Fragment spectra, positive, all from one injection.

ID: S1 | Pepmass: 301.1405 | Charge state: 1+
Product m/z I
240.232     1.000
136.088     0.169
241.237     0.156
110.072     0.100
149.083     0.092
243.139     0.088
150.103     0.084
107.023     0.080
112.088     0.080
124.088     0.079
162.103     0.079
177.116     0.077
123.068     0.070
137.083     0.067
No annotation. Retention time: 434 s.

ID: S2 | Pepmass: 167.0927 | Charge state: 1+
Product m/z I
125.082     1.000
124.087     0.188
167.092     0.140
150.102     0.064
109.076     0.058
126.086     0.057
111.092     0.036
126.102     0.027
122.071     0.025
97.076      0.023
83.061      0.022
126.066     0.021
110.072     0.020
Ion C7H11N4O+, likely [M+H]+ of C7H10N4O; structure open. Likely class: Organonitrogen compounds. Retention time: 435 s.
Candidates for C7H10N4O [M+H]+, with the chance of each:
- CC(=O)Nc1nc(C)nc(C)n1 (in silico) 0.06
- CC(=O)Nc1nnc(C)c(C)n1 (in silico) 0.05
- N-[6-(methylamino)pyrimidin-4-yl]acetamide, CNc1cc(NC(C)=O)ncn1 0.04
- other 0.85
Annotated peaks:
- m/z 109.076 C6H9N2+ (CH2N2O lost)
- m/z 124.087 C6H10N3+ (HNCO lost)
- m/z 125.082 C5H9N4+ (C2H2O lost)
- m/z 167.092 C7H11N4O+ (precursor)

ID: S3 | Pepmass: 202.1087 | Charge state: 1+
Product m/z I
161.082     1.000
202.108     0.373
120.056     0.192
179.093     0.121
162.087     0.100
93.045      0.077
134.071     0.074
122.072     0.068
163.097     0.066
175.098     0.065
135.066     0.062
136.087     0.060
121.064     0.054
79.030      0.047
Ion formula C10H12N5+; adduct and structure open. Retention time: 436 s.
Annotated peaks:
- m/z 79.030 C4H3N2+
- m/z 93.045 C5H5N2+
- m/z 120.056 C6H6N3+ (C4H6N2 lost)
- m/z 122.072 C6H8N3+ (C4H4N2 lost)
- m/z 134.071 C7H8N3+ (C3H4N2 lost)
- m/z 136.087 C7H10N3+ (C3H2N2 lost)
- m/z 161.082 C8H9N4+ (C2H3N lost)
- m/z 163.097 C8H11N4+ (C2HN lost)
- m/z 175.098 C9H11N4+ (HCN lost)
- m/z 202.108 C10H12N5+ (precursor)

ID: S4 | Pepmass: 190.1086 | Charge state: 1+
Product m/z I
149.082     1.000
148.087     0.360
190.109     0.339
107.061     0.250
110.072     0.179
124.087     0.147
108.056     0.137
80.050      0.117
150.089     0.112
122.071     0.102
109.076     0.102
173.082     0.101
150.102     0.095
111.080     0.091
Ion formula C9H12N5+; adduct and structure open. Retention time: 437 s.
Annotated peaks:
- m/z 80.050 C5H6N+
- m/z 107.061 C6H7N2+ (C3H5N3 lost)
- m/z 108.056 C5H6N3+ (C4H6N2 lost)
- m/z 109.076 C6H9N2+ (C3H3N3 lost)
- m/z 110.072 C5H8N3+ (C4H4N2 lost)
- m/z 122.071 C6H8N3+ (C3H4N2 lost)
- m/z 124.087 C6H10N3+ (C3H2N2 lost)
- m/z 148.087 C8H10N3+ (CH2N2 lost)
- m/z 149.082 C7H9N4+ (C2H3N lost)
- m/z 150.102 C8H12N3+ (CN2 lost)
- m/z 173.082 C9H9N4+ (NH3 lost)
- m/z 190.109 C9H12N5+ (precursor)

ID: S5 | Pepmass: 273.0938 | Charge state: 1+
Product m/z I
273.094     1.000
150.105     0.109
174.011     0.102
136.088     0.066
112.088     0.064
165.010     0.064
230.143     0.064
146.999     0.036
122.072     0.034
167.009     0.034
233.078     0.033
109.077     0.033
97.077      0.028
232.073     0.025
Unassigned. Retention time: 438 s.

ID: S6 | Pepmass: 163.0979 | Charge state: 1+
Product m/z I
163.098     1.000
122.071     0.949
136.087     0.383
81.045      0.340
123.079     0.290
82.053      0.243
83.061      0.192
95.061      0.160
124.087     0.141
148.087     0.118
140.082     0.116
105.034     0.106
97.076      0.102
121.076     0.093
Ion formula C8H11N4+; adduct and structure open. Retention time: 439 s.
Annotated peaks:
- m/z 81.045 C4H5N2+ (C4H6N2 lost)
- m/z 83.061 C4H7N2+ (C4H4N2 lost)
- m/z 95.061 C5H7N2+ (C3H4N2 lost)
- m/z 97.076 C5H9N2+ (C3H2N2 lost)
- m/z 121.076 C7H9N2+ (CH2N2 lost)
- m/z 122.071 C6H8N3+ (C2H3N lost)
- m/z 124.087 C6H10N3+ (C2HN lost)
- m/z 136.087 C7H10N3+ (HCN lost)
- m/z 163.098 C8H11N4+ (precursor)

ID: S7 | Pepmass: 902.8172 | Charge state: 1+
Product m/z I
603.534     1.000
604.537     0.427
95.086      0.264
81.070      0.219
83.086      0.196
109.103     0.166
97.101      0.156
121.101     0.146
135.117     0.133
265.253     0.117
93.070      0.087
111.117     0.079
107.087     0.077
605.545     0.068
[M+NH4]+ of TG 54:3, C57H104O6 (rule-based lipid annotation). Retention time: 439 s.
Annotated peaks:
- m/z 81.070 C6H9+
- m/z 83.086 C6H11+
- m/z 93.070 C7H9+
- m/z 95.086 C7H11+
- m/z 97.101 C7H13+
- m/z 111.117 C8H15+
- m/z 135.117 C10H15+
- m/z 265.253 C18H33O+
- m/z 603.534 C39H71O4+

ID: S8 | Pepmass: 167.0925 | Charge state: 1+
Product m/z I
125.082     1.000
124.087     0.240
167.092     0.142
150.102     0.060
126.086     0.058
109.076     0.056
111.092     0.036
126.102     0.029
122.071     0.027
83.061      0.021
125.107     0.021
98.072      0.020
Ion C7H11N4O+, likely [M+H]+ of C7H10N4O; structure open. Likely class: Organonitrogen compounds. Retention time: 441 s.
Candidates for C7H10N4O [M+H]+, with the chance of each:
- CC(=O)Nc1nc(C)nc(C)n1 (in silico) 0.06
- CC(=O)Nc1nnc(C)c(C)n1 (in silico) 0.05
- N-[6-(methylamino)pyrimidin-4-yl]acetamide, CNc1cc(NC(C)=O)ncn1 0.04
- other 0.85
Annotated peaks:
- m/z 109.076 C6H9N2+ (CH2N2O lost)
- m/z 124.087 C6H10N3+ (HNCO lost)
- m/z 125.082 C5H9N4+ (C2H2O lost)
- m/z 167.092 C7H11N4O+ (precursor)

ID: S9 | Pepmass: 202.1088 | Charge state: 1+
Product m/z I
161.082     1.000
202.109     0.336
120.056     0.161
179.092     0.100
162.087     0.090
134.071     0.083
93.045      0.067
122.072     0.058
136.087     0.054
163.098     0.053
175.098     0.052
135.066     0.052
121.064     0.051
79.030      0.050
Ion formula C10H12N5+; adduct and structure open. Retention time: 442 s.
Annotated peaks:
- m/z 79.030 C4H3N2+
- m/z 93.045 C5H5N2+
- m/z 120.056 C6H6N3+ (C4H6N2 lost)
- m/z 122.072 C6H8N3+ (C4H4N2 lost)
- m/z 134.071 C7H8N3+ (C3H4N2 lost)
- m/z 136.087 C7H10N3+ (C3H2N2 lost)
- m/z 161.082 C8H9N4+ (C2H3N lost)
- m/z 163.098 C8H11N4+ (C2HN lost)
- m/z 175.098 C9H11N4+ (HCN lost)
- m/z 202.109 C10H12N5+ (precursor)

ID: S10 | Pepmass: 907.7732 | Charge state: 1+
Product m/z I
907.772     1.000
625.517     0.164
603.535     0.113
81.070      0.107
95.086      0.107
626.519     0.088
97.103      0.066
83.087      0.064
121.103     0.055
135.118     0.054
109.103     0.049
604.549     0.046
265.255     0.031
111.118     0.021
C57H104O6, [M+Na]+: TG 54:3 or an isomer (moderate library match). Retention time: 442 s.
Annotated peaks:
- m/z 81.070 C6H9+
- m/z 95.086 C7H11+
- m/z 625.517 C39H70NaO4+
- m/z 907.772 C57H104NaO6+ (precursor)

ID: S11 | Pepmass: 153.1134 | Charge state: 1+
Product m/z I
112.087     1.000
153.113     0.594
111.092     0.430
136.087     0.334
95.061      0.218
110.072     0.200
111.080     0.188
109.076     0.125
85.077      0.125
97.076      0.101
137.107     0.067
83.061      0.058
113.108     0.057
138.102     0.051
Ion formula C7H13N4+; adduct and structure open. Retention time: 442 s.
Annotated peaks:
- m/z 83.061 C4H7N2+ (C3H6N2 lost)
- m/z 85.077 C4H9N2+ (C3H4N2 lost)
- m/z 95.061 C5H7N2+ (C2H6N2 lost)
- m/z 97.076 C5H9N2+ (C2H4N2 lost)
- m/z 109.076 C6H9N2+ (CH4N2 lost)
- m/z 110.072 C5H8N3+ (C2H5N lost)
- m/z 111.092 C6H11N2+ (CH2N2 lost)
- m/z 112.087 C5H10N3+ (C2H3N lost)
- m/z 113.108 C6H13N2+ (CN2 lost)
- m/z 136.087 C7H10N3+ (NH3 lost)
- m/z 153.113 C7H13N4+ (precursor)

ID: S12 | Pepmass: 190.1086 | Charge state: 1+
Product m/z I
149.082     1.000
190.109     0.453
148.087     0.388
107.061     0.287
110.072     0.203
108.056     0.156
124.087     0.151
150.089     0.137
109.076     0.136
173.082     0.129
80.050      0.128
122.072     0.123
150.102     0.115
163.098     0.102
Ion formula C9H12N5+; adduct and structure open. Retention time: 444 s.
Annotated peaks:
- m/z 80.050 C5H6N+
- m/z 107.061 C6H7N2+ (C3H5N3 lost)
- m/z 108.056 C5H6N3+ (C4H6N2 lost)
- m/z 109.076 C6H9N2+ (C3H3N3 lost)
- m/z 110.072 C5H8N3+ (C4H4N2 lost)
- m/z 122.072 C6H8N3+ (C3H4N2 lost)
- m/z 124.087 C6H10N3+ (C3H2N2 lost)
- m/z 148.087 C8H10N3+ (CH2N2 lost)
- m/z 149.082 C7H9N4+ (C2H3N lost)
- m/z 150.102 C8H12N3+ (CN2 lost)
- m/z 163.098 C8H11N4+ (HCN lost)
- m/z 173.082 C9H9N4+ (NH3 lost)
- m/z 190.109 C9H12N5+ (precursor)

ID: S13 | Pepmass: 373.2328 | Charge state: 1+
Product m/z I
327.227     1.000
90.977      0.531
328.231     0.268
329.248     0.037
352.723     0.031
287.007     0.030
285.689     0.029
Unassigned. Retention time: 444 s.

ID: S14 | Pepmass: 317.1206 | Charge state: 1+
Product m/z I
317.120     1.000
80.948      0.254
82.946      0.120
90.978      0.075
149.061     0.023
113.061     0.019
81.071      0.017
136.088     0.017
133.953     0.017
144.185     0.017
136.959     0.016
Unknown. Retention time: 444 s.

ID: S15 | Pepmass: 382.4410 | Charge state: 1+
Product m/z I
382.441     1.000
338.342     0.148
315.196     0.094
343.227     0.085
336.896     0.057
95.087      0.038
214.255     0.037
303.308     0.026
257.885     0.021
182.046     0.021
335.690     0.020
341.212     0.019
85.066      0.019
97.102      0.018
Unknown. Retention time: 444 s.

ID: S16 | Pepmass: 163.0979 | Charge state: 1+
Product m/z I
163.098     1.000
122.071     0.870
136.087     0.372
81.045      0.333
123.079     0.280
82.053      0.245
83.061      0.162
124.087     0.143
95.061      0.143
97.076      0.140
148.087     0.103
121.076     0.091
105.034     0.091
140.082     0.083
Ion formula C8H11N4+; adduct and structure open. Retention time: 445 s.
Annotated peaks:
- m/z 81.045 C4H5N2+ (C4H6N2 lost)
- m/z 83.061 C4H7N2+ (C4H4N2 lost)
- m/z 95.061 C5H7N2+ (C3H4N2 lost)
- m/z 97.076 C5H9N2+ (C3H2N2 lost)
- m/z 121.076 C7H9N2+ (CH2N2 lost)
- m/z 122.071 C6H8N3+ (C2H3N lost)
- m/z 124.087 C6H10N3+ (C2HN lost)
- m/z 136.087 C7H10N3+ (HCN lost)
- m/z 163.098 C8H11N4+ (precursor)

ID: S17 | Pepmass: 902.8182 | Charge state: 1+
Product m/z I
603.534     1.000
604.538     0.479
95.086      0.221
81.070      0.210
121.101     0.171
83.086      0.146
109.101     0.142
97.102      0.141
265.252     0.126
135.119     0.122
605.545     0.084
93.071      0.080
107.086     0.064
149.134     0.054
[M+NH4]+ of TG 54:3, C57H104O6 (rule-based lipid annotation). Retention time: 445 s.
Annotated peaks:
- m/z 81.070 C6H9+
- m/z 83.086 C6H11+
- m/z 95.086 C7H11+
- m/z 97.102 C7H13+
- m/z 107.086 C8H11+
- m/z 109.101 C8H13+
- m/z 265.252 C18H33O+
- m/z 603.534 C39H71O4+

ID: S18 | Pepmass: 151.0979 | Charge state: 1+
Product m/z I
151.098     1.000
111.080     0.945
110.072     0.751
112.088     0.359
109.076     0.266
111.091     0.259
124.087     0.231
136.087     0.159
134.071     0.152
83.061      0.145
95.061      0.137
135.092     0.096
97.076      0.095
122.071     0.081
Ion formula C7H11N4+; adduct and structure open. Retention time: 446 s.
Annotated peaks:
- m/z 83.061 C4H7N2+ (C3H4N2 lost)
- m/z 95.061 C5H7N2+ (C2H4N2 lost)
- m/z 97.076 C5H9N2+ (C2H2N2 lost)
- m/z 109.076 C6H9N2+ (CH2N2 lost)
- m/z 110.072 C5H8N3+ (C2H3N lost)
- m/z 111.091 C6H11N2+ (CN2 lost)
- m/z 112.088 C5H10N3+ (C2HN lost)
- m/z 122.071 C6H8N3+ (CH3N lost)
- m/z 124.087 C6H10N3+ (HCN lost)
- m/z 134.071 C7H8N3+ (NH3 lost)
- m/z 151.098 C7H11N4+ (precursor)

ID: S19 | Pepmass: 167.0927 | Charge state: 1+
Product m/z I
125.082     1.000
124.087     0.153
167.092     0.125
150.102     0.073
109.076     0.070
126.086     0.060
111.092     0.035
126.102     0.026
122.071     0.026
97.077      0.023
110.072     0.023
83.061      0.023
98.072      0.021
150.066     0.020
Ion C7H11N4O+, likely [M+H]+ of C7H10N4O; structure open. Likely class: Organonitrogen compounds. Retention time: 446 s.
Candidates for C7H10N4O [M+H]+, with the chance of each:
- CC(=O)Nc1nc(C)nc(C)n1 (in silico) 0.06
- CC(=O)Nc1nnc(C)c(C)n1 (in silico) 0.05
- N-[6-(methylamino)pyrimidin-4-yl]acetamide, CNc1cc(NC(C)=O)ncn1 0.04
- other 0.85
Annotated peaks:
- m/z 109.076 C6H9N2+ (CH2N2O lost)
- m/z 124.087 C6H10N3+ (HNCO lost)
- m/z 125.082 C5H9N4+ (C2H2O lost)
- m/z 167.092 C7H11N4O+ (precursor)

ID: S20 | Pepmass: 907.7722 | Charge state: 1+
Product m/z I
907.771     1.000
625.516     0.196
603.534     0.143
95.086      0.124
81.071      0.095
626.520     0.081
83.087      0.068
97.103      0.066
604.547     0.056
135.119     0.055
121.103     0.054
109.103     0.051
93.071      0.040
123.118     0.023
C57H104O6, [M+Na]+: TG 54:3 or an isomer (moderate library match). Sum composition; the individual chains are not resolved. Compound class: triacylglycerol. Retention time: 447 s.
Annotated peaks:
- m/z 95.086 C7H11+
- m/z 123.118 C9H15+
- m/z 625.516 C39H70NaO4+
- m/z 907.771 C57H104NaO6+ (precursor)

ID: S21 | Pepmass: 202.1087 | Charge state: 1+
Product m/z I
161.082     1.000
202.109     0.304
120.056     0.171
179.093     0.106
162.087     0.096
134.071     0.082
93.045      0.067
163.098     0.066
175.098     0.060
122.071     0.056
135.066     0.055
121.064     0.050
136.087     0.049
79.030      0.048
Ion formula C10H12N5+; adduct and structure open. Retention time: 447 s.
Annotated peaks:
- m/z 79.030 C4H3N2+
- m/z 93.045 C5H5N2+
- m/z 120.056 C6H6N3+ (C4H6N2 lost)
- m/z 122.071 C6H8N3+ (C4H4N2 lost)
- m/z 134.071 C7H8N3+ (C3H4N2 lost)
- m/z 136.087 C7H10N3+ (C3H2N2 lost)
- m/z 161.082 C8H9N4+ (C2H3N lost)
- m/z 163.098 C8H11N4+ (C2HN lost)
- m/z 175.098 C9H11N4+ (HCN lost)
- m/z 202.109 C10H12N5+ (precursor)

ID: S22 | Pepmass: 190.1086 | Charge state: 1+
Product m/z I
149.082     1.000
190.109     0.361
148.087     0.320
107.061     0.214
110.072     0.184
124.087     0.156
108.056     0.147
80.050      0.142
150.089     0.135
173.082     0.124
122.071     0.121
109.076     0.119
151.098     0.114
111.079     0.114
Ion formula C9H12N5+; adduct and structure open. Retention time: 450 s.
Annotated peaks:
- m/z 80.050 C5H6N+
- m/z 107.061 C6H7N2+ (C3H5N3 lost)
- m/z 108.056 C5H6N3+ (C4H6N2 lost)
- m/z 109.076 C6H9N2+ (C3H3N3 lost)
- m/z 110.072 C5H8N3+ (C4H4N2 lost)
- m/z 122.071 C6H8N3+ (C3H4N2 lost)
- m/z 124.087 C6H10N3+ (C3H2N2 lost)
- m/z 148.087 C8H10N3+ (CH2N2 lost)
- m/z 149.082 C7H9N4+ (C2H3N lost)
- m/z 151.098 C7H11N4+ (C2HN lost)
- m/z 173.082 C9H9N4+ (NH3 lost)
- m/z 190.109 C9H12N5+ (precursor)

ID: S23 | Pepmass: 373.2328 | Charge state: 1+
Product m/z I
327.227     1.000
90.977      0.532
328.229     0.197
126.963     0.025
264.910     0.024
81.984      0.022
Unassigned. Retention time: 450 s.

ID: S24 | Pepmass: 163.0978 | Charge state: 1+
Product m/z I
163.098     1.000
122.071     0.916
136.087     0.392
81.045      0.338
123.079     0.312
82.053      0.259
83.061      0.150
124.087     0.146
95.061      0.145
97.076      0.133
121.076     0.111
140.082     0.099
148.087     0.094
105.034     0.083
Ion formula C8H11N4+; adduct and structure open. Retention time: 451 s.
Annotated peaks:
- m/z 81.045 C4H5N2+ (C4H6N2 lost)
- m/z 83.061 C4H7N2+ (C4H4N2 lost)
- m/z 95.061 C5H7N2+ (C3H4N2 lost)
- m/z 97.076 C5H9N2+ (C3H2N2 lost)
- m/z 121.076 C7H9N2+ (CH2N2 lost)
- m/z 122.071 C6H8N3+ (C2H3N lost)
- m/z 124.087 C6H10N3+ (C2HN lost)
- m/z 136.087 C7H10N3+ (HCN lost)
- m/z 163.098 C8H11N4+ (precursor)

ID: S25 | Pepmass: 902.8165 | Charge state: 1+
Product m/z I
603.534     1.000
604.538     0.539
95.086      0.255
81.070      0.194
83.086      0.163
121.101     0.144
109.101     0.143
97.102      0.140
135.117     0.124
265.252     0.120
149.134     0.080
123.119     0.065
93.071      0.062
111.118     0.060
Lipid: TG 54:3 (C57H104O6, [M+NH4]+). Retention time: 451 s.
Annotated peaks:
- m/z 81.070 C6H9+
- m/z 83.086 C6H11+
- m/z 95.086 C7H11+
- m/z 97.102 C7H13+
- m/z 109.101 C8H13+
- m/z 135.117 C10H15+
- m/z 265.252 C18H33O+
- m/z 603.534 C39H71O4+

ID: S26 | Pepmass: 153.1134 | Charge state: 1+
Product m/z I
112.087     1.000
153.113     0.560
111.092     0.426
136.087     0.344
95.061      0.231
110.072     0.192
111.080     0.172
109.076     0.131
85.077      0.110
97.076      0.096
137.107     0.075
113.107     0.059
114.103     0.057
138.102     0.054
Ion formula C7H13N4+; adduct and structure open. Retention time: 452 s.
Annotated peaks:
- m/z 85.077 C4H9N2+ (C3H4N2 lost)
- m/z 95.061 C5H7N2+ (C2H6N2 lost)
- m/z 97.076 C5H9N2+ (C2H4N2 lost)
- m/z 109.076 C6H9N2+ (CH4N2 lost)
- m/z 110.072 C5H8N3+ (C2H5N lost)
- m/z 111.092 C6H11N2+ (CH2N2 lost)
- m/z 112.087 C5H10N3+ (C2H3N lost)
- m/z 113.107 C6H13N2+ (CN2 lost)
- m/z 114.103 C5H12N3+ (C2HN lost)
- m/z 136.087 C7H10N3+ (NH3 lost)
- m/z 153.113 C7H13N4+ (precursor)

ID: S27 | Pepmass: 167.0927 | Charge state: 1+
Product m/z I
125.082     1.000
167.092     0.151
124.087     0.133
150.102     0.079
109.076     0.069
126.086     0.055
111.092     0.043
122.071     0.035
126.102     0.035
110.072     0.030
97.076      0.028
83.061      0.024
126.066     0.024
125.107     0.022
Ion C7H11N4O+, likely [M+H]+ of C7H10N4O; structure open. Likely class: Organonitrogen compounds. Retention time: 452 s.
Candidates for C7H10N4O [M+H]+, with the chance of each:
- CC(=O)Nc1nc(C)nc(C)n1 (in silico) 0.06
- CC(=O)Nc1nnc(C)c(C)n1 (in silico) 0.05
- N-[6-(methylamino)pyrimidin-4-yl]acetamide, CNc1cc(NC(C)=O)ncn1 0.04
- other 0.85
Annotated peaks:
- m/z 109.076 C6H9N2+ (CH2N2O lost)
- m/z 111.092 C6H11N2+ (CN2O lost)
- m/z 124.087 C6H10N3+ (HNCO lost)
- m/z 125.082 C5H9N4+ (C2H2O lost)
- m/z 167.092 C7H11N4O+ (precursor)

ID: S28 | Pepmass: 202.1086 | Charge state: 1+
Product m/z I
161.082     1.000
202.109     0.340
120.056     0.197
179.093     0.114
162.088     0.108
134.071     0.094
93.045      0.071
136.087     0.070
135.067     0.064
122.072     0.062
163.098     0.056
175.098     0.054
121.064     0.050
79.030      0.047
Ion formula C10H12N5+; adduct and structure open. Retention time: 453 s.
Annotated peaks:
- m/z 79.030 C4H3N2+
- m/z 93.045 C5H5N2+
- m/z 120.056 C6H6N3+ (C4H6N2 lost)
- m/z 122.072 C6H8N3+ (C4H4N2 lost)
- m/z 134.071 C7H8N3+ (C3H4N2 lost)
- m/z 136.087 C7H10N3+ (C3H2N2 lost)
- m/z 161.082 C8H9N4+ (C2H3N lost)
- m/z 163.098 C8H11N4+ (C2HN lost)
- m/z 175.098 C9H11N4+ (HCN lost)
- m/z 202.109 C10H12N5+ (precursor)

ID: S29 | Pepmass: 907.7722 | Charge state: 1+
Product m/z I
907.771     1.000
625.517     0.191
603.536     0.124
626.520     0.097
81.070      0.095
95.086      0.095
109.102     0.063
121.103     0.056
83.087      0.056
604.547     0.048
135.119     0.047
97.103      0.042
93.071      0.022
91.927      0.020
Level 3: C57H104O6 | [M+Na]+ | TG 54:3 or isomer. Retention time: 453 s.
Annotated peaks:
- m/z 81.070 C6H9+
- m/z 95.086 C7H11+
- m/z 625.517 C39H70NaO4+
- m/z 907.771 C57H104NaO6+ (precursor)

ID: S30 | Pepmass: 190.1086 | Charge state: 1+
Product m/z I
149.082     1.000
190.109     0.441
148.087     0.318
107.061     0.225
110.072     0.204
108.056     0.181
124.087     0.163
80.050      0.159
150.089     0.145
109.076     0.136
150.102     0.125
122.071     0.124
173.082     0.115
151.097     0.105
Ion formula C9H12N5+; adduct and structure open. Retention time: 456 s.
Annotated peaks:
- m/z 80.050 C5H6N+
- m/z 107.061 C6H7N2+ (C3H5N3 lost)
- m/z 108.056 C5H6N3+ (C4H6N2 lost)
- m/z 109.076 C6H9N2+ (C3H3N3 lost)
- m/z 110.072 C5H8N3+ (C4H4N2 lost)
- m/z 122.071 C6H8N3+ (C3H4N2 lost)
- m/z 124.087 C6H10N3+ (C3H2N2 lost)
- m/z 148.087 C8H10N3+ (CH2N2 lost)
- m/z 149.082 C7H9N4+ (C2H3N lost)
- m/z 150.102 C8H12N3+ (CN2 lost)
- m/z 151.097 C7H11N4+ (C2HN lost)
- m/z 173.082 C9H9N4+ (NH3 lost)
- m/z 190.109 C9H12N5+ (precursor)

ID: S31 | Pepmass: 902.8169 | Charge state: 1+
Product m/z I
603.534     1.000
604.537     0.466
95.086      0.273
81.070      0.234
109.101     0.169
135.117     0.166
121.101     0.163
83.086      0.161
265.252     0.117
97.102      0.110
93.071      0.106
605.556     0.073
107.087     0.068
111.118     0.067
Level 3: TG 54:3 | C57H104O6 | [M+NH4]+. Retention time: 457 s.
Annotated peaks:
- m/z 81.070 C6H9+
- m/z 83.086 C6H11+
- m/z 95.086 C7H11+
- m/z 97.102 C7H13+
- m/z 109.101 C8H13+
- m/z 135.117 C10H15+
- m/z 265.252 C18H33O+
- m/z 603.534 C39H71O4+

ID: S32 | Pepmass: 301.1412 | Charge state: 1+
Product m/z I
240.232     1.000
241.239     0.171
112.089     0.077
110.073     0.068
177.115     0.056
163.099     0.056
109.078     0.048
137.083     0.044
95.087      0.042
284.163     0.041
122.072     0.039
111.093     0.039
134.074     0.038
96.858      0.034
Unknown. Retention time: 458 s.

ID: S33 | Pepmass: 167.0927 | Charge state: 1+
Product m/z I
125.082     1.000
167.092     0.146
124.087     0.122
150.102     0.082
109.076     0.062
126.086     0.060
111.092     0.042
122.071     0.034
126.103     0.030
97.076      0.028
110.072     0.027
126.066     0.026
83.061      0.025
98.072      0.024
Ion C7H11N4O+, likely [M+H]+ of C7H10N4O; structure open. Likely class: Organonitrogen compounds. Retention time: 458 s.
Candidates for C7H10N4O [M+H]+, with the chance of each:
- CC(=O)Nc1nc(C)nc(C)n1 (in silico) 0.06
- CC(=O)Nc1nnc(C)c(C)n1 (in silico) 0.05
- N-[6-(methylamino)pyrimidin-4-yl]acetamide, CNc1cc(NC(C)=O)ncn1 0.04
- other 0.85
Annotated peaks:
- m/z 109.076 C6H9N2+ (CH2N2O lost)
- m/z 111.092 C6H11N2+ (CN2O lost)
- m/z 124.087 C6H10N3+ (HNCO lost)
- m/z 125.082 C5H9N4+ (C2H2O lost)
- m/z 167.092 C7H11N4O+ (precursor)

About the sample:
Listed for the study as a whole: Homo sapiens, environmental samples
Instrument: Orbitrap (Q-Exactive)
Study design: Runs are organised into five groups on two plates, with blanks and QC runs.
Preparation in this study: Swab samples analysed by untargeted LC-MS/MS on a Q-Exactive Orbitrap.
Material: swab
MassIVE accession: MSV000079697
